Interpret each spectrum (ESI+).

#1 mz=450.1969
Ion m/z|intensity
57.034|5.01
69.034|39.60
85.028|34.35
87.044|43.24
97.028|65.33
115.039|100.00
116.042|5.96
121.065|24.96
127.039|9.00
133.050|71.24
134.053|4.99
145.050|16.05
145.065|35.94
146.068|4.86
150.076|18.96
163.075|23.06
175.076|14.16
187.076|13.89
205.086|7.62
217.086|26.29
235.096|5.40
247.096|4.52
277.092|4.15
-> osmanthuside H, OCC1(O)COC(OCC2OC(OCCc3ccc(O)cc3)C(O)C(O)C2O)C1O or a close isomer (C19H28O11, [M+NH4]+). Class: Phenols. Observed at 124 s.
Annotated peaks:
  277.092: C11H17O8+
  247.096: C14H15O4+
  235.096: C13H15O4+
  217.086: C13H13O3+
  205.086: C12H13O3+
  187.076: C12H11O2+
  175.076: C11H11O2+
  163.075: C10H11O2+
  150.076: C5H12NO4+
  145.065: C10H9O+
  145.050: C6H9O4+
  133.050: C5H9O4+
  127.039: C6H7O3+
  121.065: C8H9O+
  115.039: C5H7O3+
  97.028: C5H5O2+
  87.044: C4H7O2+
  85.028: C4H5O2+
  69.034: C4H5O+
  57.034: C3H5O+

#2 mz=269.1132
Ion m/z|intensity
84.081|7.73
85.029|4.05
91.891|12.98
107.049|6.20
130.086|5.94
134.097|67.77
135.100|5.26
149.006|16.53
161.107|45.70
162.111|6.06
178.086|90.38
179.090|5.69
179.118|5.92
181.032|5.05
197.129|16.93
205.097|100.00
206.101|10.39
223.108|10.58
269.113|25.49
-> C12H17N2O5+; most likely C12H16N2O5 as [M+H]+. No structure assigned. Class: Carboxylic acids and derivatives. Observed at 128 s.
Structure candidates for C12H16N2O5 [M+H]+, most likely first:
  0.18 NC(CCCCn1c(C=O)ccc1C(=O)O)C(=O)O (in silico)
  0.82 something else
Annotated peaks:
  269.113: precursor
  223.108: C11H15N2O3+
  205.097: C11H13N2O2+
  197.129: C10H17N2O2+
  179.118: C10H15N2O+
  178.086: C10H12NO2+
  161.107: C10H13N2+
  134.097: C9H12N+
  130.086: C6H12NO2+
  107.049: C7H7O+
  85.029: C4H5O2+
  84.081: C5H10N+

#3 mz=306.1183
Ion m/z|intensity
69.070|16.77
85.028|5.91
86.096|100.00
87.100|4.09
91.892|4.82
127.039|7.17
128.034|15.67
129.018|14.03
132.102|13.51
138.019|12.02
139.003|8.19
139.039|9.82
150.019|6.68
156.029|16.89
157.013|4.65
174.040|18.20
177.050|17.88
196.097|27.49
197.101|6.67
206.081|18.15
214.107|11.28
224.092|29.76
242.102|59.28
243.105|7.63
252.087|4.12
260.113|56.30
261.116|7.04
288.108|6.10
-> The ion is C12H20NO8+. Class: Carboxylic acids and derivatives. Observed at 129 s.
Annotated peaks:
  288.108: C12H18NO7+
  260.113: C11H18NO6+
  252.087: C12H14NO5+
  242.102: C11H16NO5+
  224.092: C11H14NO4+
  214.107: C10H16NO4+
  206.081: C11H12NO3+
  196.097: C10H14NO3+
  174.040: C6H8NO5+
  157.013: C6H5O5+
  156.029: C6H6NO4+
  150.019: C7H4NO3+
  139.039: C7H7O3+
  138.019: C6H4NO3+
  132.102: C6H14NO2+
  129.018: C5H5O4+
  128.034: C5H6NO3+
  127.039: C6H7O3+
  86.096: C5H12N+
  85.028: C4H5O2+
  69.070: C5H9+

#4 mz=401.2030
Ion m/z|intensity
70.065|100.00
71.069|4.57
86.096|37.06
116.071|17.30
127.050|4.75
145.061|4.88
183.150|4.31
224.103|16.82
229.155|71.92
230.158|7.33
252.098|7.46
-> C17H29N4O7+; most likely C17H28N4O7 as [M+H]+. No structure assigned. Class: Polypeptides. Observed at 129 s.
Structure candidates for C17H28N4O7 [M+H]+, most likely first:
  0.09 CCC(C)C(NC(=O)C1CCCN1C(=O)CNC(=O)C(N)CC(=O)O)C(=O)O (in silico)
  0.04 CC(C)CC(NC(=O)C1CCCN1C(=O)CNC(=O)C(N)CC(=O)O)C(=O)O (in silico)
  0.87 something else
Annotated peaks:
  252.098: C11H14N3O4+
  229.155: C11H21N2O3+
  224.103: C10H14N3O3+
  183.150: C10H19N2O+
  145.061: C5H9N2O3+
  127.050: C5H7N2O2+
  116.071: C5H10NO2+
  86.096: C5H12N+
  70.065: C4H8N+

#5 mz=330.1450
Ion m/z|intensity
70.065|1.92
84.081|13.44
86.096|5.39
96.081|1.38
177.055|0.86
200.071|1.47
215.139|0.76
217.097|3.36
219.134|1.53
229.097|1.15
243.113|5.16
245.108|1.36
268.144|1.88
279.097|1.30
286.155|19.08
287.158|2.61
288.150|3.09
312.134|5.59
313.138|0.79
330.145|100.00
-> C17H20N3O4+; most likely C17H19N3O4 as [M+H]+. No structure assigned. Observed at 135 s.
Structure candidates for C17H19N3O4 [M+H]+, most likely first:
  0.13 O=C(O)c1cn(C2CC2)c2cc(N3CCNCC3)c(O)cc2c1=O
  0.03 CC1COc2c(N3CCNCC3)ccc3c(=O)c(C(=O)O)cn1c23 (in silico)
  0.84 something else
Annotated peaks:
  330.145: precursor
  312.134: C17H18N3O3+
  286.155: C16H20N3O2+
  268.144: C16H18N3O+
  243.113: C14H15N2O2+
  229.097: C13H13N2O2+
  217.097: C12H13N2O2+
  200.071: C12H10NO2+
  177.055: C10H9O3+
  96.081: C6H10N+
  86.096: C5H12N+
  84.081: C5H10N+
  70.065: C4H8N+

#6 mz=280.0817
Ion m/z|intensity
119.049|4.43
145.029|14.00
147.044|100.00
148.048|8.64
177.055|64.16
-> Formula C13H13NO6 ([M+H]+), rings plus double bonds: 8. No structure assigned. Observed at 136 s.
Annotated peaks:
  177.055: C10H9O3+
  147.044: C9H7O2+
  145.029: C9H5O2+
  119.049: C8H7O+

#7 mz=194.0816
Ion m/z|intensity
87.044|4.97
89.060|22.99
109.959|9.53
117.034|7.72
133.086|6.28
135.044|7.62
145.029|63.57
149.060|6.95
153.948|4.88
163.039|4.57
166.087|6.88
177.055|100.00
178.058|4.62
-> C10H11NO3, [M+H]+: Ferulamide or an isomer (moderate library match). COc1cc(C=CC(N)=O)ccc1O. Class: Cinnamic acids and derivatives. Observed at 137 s.
Annotated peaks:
  177.055: C10H9O3+
  163.039: C9H7O3+
  149.060: C9H9O2+
  145.029: C9H5O2+
  135.044: C8H7O2+
  117.034: C8H5O+

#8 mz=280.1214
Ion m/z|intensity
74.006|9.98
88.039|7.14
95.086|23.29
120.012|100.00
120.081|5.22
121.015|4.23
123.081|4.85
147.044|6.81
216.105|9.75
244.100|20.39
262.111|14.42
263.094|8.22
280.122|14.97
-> C11H22NO5S+; most likely C11H21NO5S as [M+H]+. No structure assigned. Class: Carboxylic acids and derivatives. Observed at 142 s.
Structure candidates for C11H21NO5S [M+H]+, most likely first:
  0.15 CCCCCC(O)C(SCC(N)C(=O)O)C(=O)O (in silico)
  0.85 something else
Annotated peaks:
  280.122: precursor
  263.094: C11H19O5S+
  262.111: C11H20NO4S+
  244.100: C11H18NO3S+
  216.105: C10H18NO2S+
  147.044: C9H7O2+
  123.081: C8H11O+
  120.081: C8H10N+
  120.012: C3H6NO2S+
  95.086: C7H11+
  88.039: C3H6NO2+
  74.006: C2H4NS+

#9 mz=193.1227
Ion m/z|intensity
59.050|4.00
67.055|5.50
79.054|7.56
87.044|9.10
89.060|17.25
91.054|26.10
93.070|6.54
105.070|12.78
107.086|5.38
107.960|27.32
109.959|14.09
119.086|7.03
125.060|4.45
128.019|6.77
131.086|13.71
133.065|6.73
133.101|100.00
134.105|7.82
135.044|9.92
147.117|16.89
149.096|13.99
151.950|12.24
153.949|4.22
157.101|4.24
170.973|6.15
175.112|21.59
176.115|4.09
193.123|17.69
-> The ion is C12H17O2+. Observed at 144 s.
Structure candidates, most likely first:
  0.25 Jasmonic acid, CCC=CCC1C(=O)CCC1CC(=O)O as [M+H-H2O]+
  0.08 3a,4,5,5a,6,7,8,9b-octahydro-3H-benzo[g][1]benzofuran-2-one, O=C1CC2CCC3CCCC=C3C2O1 as [M+H]+
  0.67 something else
Annotated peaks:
  193.123: precursor
  175.112: C12H15O+
  157.101: C12H13+
  149.096: C10H13O+
  147.117: C11H15+
  135.044: C8H7O2+
  133.101: C10H13+
  133.065: C9H9O+
  131.086: C10H11+
  125.060: C7H9O2+
  119.086: C9H11+
  107.086: C8H11+
  105.070: C8H9+
  93.070: C7H9+
  91.054: C7H7+
  87.044: C4H7O2+
  79.054: C6H7+
  67.055: C5H7+
  59.050: C3H7O+

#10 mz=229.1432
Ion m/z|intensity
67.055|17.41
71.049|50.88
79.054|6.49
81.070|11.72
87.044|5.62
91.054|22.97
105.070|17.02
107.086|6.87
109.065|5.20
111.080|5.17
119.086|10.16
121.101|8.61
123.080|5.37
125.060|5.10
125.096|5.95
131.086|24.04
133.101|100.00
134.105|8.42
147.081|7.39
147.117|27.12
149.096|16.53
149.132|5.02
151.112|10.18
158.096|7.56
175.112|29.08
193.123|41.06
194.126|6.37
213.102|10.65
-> C12H21O4+; most likely C12H20O4 as [M+H]+. No structure assigned. Observed at 144 s.
Annotated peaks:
  193.123: C12H17O2+
  175.112: C12H15O+
  151.112: C10H15O+
  149.132: C11H17+
  149.096: C10H13O+
  147.117: C11H15+
  147.081: C10H11O+
  133.101: C10H13+
  131.086: C10H11+
  125.096: C8H13O+
  125.060: C7H9O2+
  123.080: C8H11O+
  121.101: C9H13+
  119.086: C9H11+
  111.080: C7H11O+
  109.065: C7H9O+
  107.086: C8H11+
  105.070: C8H9+
  91.054: C7H7+
  87.044: C4H7O2+
  81.070: C6H9+
  79.054: C6H7+
  71.049: C4H7O+
  67.055: C5H7+

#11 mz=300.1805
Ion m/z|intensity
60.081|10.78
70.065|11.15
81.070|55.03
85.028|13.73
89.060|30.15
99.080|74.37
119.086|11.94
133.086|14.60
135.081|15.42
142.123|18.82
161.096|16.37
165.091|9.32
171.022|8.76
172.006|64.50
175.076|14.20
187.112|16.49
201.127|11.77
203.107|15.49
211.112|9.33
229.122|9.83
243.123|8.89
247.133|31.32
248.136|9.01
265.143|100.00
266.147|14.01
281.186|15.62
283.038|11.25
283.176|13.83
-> C15H26NO5+; most likely C15H22O5 as [M+NH4]+. No structure assigned. Observed at 146 s.
Annotated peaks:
  265.143: C15H21O4+
  247.133: C15H19O3+
  243.123: C12H19O5+
  229.122: C15H17O2+
  211.112: C15H15O+
  203.107: C13H15O2+
  201.127: C14H17O+
  187.112: C13H15O+
  165.091: C10H13O2+
  161.096: C11H13O+
  135.081: C9H11O+
  133.086: C6H13O3+
  119.086: C9H11+
  99.080: C6H11O+
  89.060: C4H9O2+
  85.028: C4H5O2+
  81.070: C6H9+

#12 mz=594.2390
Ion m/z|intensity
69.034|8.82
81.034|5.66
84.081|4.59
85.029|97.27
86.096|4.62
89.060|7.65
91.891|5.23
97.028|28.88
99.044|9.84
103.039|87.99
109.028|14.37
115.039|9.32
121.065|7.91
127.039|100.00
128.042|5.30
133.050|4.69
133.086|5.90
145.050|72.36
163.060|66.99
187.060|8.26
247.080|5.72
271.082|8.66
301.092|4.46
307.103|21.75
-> C25H40NO15+; most likely C25H36O15 as [M+NH4]+. No structure assigned. Class: Saccharolipids. Observed at 157 s.
Annotated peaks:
  307.103: C12H19O9+
  301.092: C13H17O8+
  271.082: C12H15O7+
  187.060: C8H11O5+
  163.060: C6H11O5+
  145.050: C6H9O4+
  133.086: C6H13O3+
  133.050: C5H9O4+
  127.039: C6H7O3+
  121.065: C8H9O+
  115.039: C5H7O3+
  109.028: C6H5O2+
  103.039: C4H7O3+
  99.044: C5H7O2+
  97.028: C5H5O2+
  89.060: C4H9O2+
  85.029: C4H5O2+
  81.034: C5H5O+
  69.034: C4H5O+

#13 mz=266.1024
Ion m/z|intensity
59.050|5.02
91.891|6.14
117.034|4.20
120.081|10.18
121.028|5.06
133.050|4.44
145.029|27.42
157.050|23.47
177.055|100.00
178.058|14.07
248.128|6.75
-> C13H16NO5+; most likely C13H15NO5 as [M+H]+. No structure assigned. Observed at 164 s.
Structure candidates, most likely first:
  0.05 COc1cc(C=CC(=O)OCCC(N)=O)ccc1O as [M+H]+
  0.04 6-(4-hydroxy-3-methoxyphenyl)-2,4-dioxohex-5-enal, COc1cc(C=CC(=O)CC(=O)C=O)ccc1O as [M+NH4]+
  0.03 COc1cc(C=CC(=O)NCCC(=O)O)ccc1O as [M+H]+ (in silico)
  0.88 something else
Annotated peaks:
  177.055: C10H9O3+
  157.050: C7H9O4+
  145.029: C9H5O2+
  133.050: C5H9O4+
  121.028: C7H5O2+
  120.081: C8H10N+
  117.034: C8H5O+
  59.050: C3H7O+

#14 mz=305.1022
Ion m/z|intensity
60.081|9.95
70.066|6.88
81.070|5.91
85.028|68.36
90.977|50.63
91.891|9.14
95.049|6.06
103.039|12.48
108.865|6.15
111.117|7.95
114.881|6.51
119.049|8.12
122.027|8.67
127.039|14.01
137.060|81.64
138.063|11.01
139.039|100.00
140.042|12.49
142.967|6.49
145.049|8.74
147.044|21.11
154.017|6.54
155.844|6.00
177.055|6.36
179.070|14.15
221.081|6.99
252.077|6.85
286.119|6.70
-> C16H17O6+; most likely C16H16O6 as [M+H]+. No structure assigned. Observed at 165 s.
Structure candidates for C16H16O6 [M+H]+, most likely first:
  0.09 4'-O-Methylcatechin, COc1ccc(C2Oc3cc(O)cc(O)c3CC2O)cc1O
  0.09 Symplocosidin, COc1cc(C2Oc3cc(O)cc(O)c3CC2O)ccc1O
  0.82 something else
Annotated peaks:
  221.081: C12H13O4+
  179.070: C10H11O3+
  177.055: C10H9O3+
  147.044: C9H7O2+
  145.049: C6H9O4+
  139.039: C7H7O3+
  137.060: C8H9O2+
  127.039: C6H7O3+
  119.049: C8H7O+
  103.039: C4H7O3+
  95.049: C6H7O+
  85.028: C4H5O2+
  81.070: C6H9+

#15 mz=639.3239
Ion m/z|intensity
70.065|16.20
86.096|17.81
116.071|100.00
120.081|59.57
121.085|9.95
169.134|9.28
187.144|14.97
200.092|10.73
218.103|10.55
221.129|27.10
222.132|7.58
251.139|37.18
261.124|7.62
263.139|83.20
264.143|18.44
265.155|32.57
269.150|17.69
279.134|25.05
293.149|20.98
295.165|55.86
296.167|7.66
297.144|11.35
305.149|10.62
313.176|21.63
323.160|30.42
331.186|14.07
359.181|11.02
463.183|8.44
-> C30H47N4O11+; most likely C30H46N4O11 as [M+H]+. No structure assigned. Class: Carboxylic acids and derivatives. Observed at 167 s.
Structure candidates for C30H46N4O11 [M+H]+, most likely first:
  0.18 CC(C)CC(NC(=O)C(NCC(=O)C(O)C(O)C(O)CO)C(C)O)C(=O)NC(Cc1ccccc1)C(=O)N1CCCC1C(=O)O (in silico)
  0.82 something else
Annotated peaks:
  463.183: C21H27N4O8+
  359.181: C16H27N2O7+
  331.186: C15H27N2O6+
  323.160: C16H23N2O5+
  313.176: C15H25N2O5+
  305.149: C16H21N2O4+
  297.144: C14H21N2O5+
  295.165: C15H23N2O4+
  293.149: C15H21N2O4+
  279.134: C14H19N2O4+
  269.150: C13H21N2O4+
  265.155: C14H21N2O3+
  263.139: C14H19N2O3+
  261.124: C14H17N2O3+
  251.139: C13H19N2O3+
  221.129: C12H17N2O2+
  218.103: C9H16NO5+
  200.092: C9H14NO4+
  187.144: C9H19N2O2+
  169.134: C9H17N2O+
  120.081: C8H10N+
  116.071: C5H10NO2+
  86.096: C5H12N+
  70.065: C4H8N+

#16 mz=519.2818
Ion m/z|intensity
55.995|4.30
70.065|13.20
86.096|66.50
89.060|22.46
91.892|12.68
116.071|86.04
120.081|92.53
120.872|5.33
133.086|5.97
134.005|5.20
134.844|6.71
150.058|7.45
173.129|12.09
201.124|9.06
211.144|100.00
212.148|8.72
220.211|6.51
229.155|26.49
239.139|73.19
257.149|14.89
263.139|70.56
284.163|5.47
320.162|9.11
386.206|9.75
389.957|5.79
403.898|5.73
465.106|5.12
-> C26H39N4O7+; most likely C26H38N4O7 as [M+H]+. No structure assigned. Class: Carboxylic acids and derivatives. Observed at 168 s.
Annotated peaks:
  263.139: C14H19N2O3+
  257.149: C12H21N2O4+
  239.139: C12H19N2O3+
  229.155: C11H21N2O3+
  211.144: C11H19N2O2+
  201.124: C9H17N2O3+
  173.129: C8H17N2O2+
  120.081: C8H10N+
  116.071: C5H10NO2+
  86.096: C5H12N+
  70.065: C4H8N+

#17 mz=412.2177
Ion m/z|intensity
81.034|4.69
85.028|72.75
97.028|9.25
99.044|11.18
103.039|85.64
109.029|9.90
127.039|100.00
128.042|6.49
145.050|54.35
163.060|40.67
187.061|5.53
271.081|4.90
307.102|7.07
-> C17H34NO10+; most likely C17H30O10 as [M+NH4]+. No structure assigned. Class: Saccharolipids. Observed at 172 s.
Structure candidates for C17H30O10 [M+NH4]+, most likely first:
  0.24 CCCC(C)OC1OC(COC(=O)CC(C)(O)CC(=O)O)C(O)C(O)C1O
  0.03 CC(C)CCOC1OC(COC(=O)CC(C)(O)CC(=O)O)C(O)C(O)C1O (in silico)
  0.73 something else
Annotated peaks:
  187.061: C8H11O5+
  163.060: C6H11O5+
  145.050: C6H9O4+
  127.039: C6H7O3+
  109.029: C6H5O2+
  103.039: C4H7O3+
  99.044: C5H7O2+
  97.028: C5H5O2+
  85.028: C4H5O2+
  81.034: C5H5O+

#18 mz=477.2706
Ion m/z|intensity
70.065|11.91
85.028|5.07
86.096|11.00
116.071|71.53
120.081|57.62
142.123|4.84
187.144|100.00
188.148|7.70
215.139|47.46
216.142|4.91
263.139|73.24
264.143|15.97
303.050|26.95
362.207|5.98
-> C24H37N4O6+; most likely C24H36N4O6 as [M+H]+. No structure assigned. Class: Polypeptides. Observed at 172 s.
Structure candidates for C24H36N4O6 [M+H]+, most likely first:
  0.19 CCC(C)C(NC(=O)C(N)C(C)O)C(=O)NC(Cc1ccccc1)C(=O)N1CCCC1C(=O)O (in silico)
  0.03 CC(C)CC(NC(=O)C(N)C(C)O)C(=O)NC(Cc1ccccc1)C(=O)N1CCCC1C(=O)O (in silico)
  0.78 something else
Annotated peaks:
  362.207: C19H28N3O4+
  263.139: C14H19N2O3+
  215.139: C10H19N2O3+
  187.144: C9H19N2O2+
  142.123: C8H16NO+
  120.081: C8H10N+
  116.071: C5H10NO2+
  86.096: C5H12N+
  85.028: C4H5O2+
  70.065: C4H8N+

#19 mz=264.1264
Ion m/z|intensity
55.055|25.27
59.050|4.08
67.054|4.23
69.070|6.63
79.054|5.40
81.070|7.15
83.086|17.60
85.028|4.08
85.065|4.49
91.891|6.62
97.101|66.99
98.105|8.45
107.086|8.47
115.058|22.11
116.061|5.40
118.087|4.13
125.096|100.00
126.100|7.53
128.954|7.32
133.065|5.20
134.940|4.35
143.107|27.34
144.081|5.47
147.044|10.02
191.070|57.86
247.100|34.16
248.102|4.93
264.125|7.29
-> The ion is C11H22NO4S+. Class: Carboxylic acids and derivatives. Observed at 173 s.
Annotated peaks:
  264.125: precursor
  247.100: C11H19O4S+
  144.081: C10H10N+
  143.107: C8H15O2+
  133.065: C9H9O+
  125.096: C8H13O+
  118.087: C5H12NO2+
  115.058: C6H11S+
  107.086: C8H11+
  97.101: C7H13+
  85.065: C5H9O+
  85.028: C4H5O2+
  83.086: C6H11+
  81.070: C6H9+
  79.054: C6H7+
  69.070: C5H9+
  67.054: C5H7+
  59.050: C3H7O+
  55.055: C4H7+

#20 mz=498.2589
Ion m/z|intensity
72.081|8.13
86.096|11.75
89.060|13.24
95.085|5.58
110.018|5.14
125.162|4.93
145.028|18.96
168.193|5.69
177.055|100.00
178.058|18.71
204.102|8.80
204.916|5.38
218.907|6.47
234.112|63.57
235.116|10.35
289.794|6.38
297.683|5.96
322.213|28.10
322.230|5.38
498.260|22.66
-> C27H36N3O6+; most likely C27H35N3O6 as [M+H]+. No structure assigned. Class: Cinnamic acids and derivatives. Observed at 174 s.
Structure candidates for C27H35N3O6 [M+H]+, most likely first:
  0.29 COc1cc(C=CC(=O)NCCCN(CCCCN)C(=O)C=Cc2ccc(O)c(OC)c2)ccc1O
  0.17 Di-feruloyl-spermidine, COc1cc(C=CC(=O)NCCCCNCCCNC(=O)C=Cc2ccc(O)c(OC)c2)ccc1O
  0.05 COc1cc(C=CC(=O)NCCCCN(CCCN)C(=O)C=Cc2ccc(O)c(OC)c2)ccc1O
  0.49 something else
Annotated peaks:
  498.260: precursor
  322.213: C17H28N3O3+
  234.112: C13H16NO3+
  204.102: C12H14NO2+
  177.055: C10H9O3+
  145.028: C9H5O2+
  95.085: C7H11+
  86.096: C5H12N+
  72.081: C4H10N+

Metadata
Organism or sample type: Homo sapiens
MS platform: Q Exactive
Study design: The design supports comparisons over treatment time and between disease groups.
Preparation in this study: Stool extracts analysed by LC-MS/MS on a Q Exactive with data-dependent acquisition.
Material: feces
Time: week 2
Clinical group: Crohn's disease
Title: Untargeted Metabolomics Samples UCSD
Keywords: untargeted metabolomics, LCMS
Accession: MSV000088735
